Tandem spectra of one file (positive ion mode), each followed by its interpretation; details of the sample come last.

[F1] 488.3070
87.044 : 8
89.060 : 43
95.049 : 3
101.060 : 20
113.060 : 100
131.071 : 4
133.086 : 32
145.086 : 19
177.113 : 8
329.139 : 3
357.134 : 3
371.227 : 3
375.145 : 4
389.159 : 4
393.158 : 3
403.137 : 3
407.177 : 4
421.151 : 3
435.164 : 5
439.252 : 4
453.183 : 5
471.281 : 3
C21H46NO11+; most likely C21H42O11 as [M+NH4]+. No structure assigned. Retention 5.3 min.
Ranked candidates for C21H42O11 [M+NH4]+: CCOC(=O)CCOCCOCCOCCOCCOCCOCCOCCOCCO (0.27); none of these (0.73)

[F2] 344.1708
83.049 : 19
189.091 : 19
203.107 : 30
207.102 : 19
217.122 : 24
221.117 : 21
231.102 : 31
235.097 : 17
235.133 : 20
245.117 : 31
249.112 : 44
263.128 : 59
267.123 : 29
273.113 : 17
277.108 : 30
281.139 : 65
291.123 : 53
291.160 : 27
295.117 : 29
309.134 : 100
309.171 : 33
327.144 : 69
C16H26NO7+; most likely C16H22O7 as [M+NH4]+. No structure assigned. Retention 5.2 min.

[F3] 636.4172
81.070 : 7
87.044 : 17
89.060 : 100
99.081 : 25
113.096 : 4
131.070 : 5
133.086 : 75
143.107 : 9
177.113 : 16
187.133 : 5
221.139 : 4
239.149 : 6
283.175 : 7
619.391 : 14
C28H62NO14+; most likely C28H58O14 as [M+NH4]+. No structure assigned. Retention 5.4 min.

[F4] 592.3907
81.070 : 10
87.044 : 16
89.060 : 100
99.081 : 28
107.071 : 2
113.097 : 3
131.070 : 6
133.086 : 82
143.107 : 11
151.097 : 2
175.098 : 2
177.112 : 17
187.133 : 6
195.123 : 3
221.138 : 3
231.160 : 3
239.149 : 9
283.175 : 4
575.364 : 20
C26H58NO13+; most likely C26H54O13 as [M+NH4]+. No structure assigned. Class: Organooxygen compounds. Retention 5.2 min.

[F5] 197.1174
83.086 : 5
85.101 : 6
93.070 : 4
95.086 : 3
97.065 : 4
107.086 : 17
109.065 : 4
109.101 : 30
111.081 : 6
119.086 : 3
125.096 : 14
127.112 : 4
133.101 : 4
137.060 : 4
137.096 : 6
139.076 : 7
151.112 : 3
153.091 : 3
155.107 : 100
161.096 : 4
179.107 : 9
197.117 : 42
Composition C11H17O3+; not identified further. Retention 5.3 min.

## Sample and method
Source given for the study: Ocean Environmental Samples
Acquired on: Q Exactive
Study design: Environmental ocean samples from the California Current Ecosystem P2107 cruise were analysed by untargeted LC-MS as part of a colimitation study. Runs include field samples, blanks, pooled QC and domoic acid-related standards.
Method: Q Exactive
Project: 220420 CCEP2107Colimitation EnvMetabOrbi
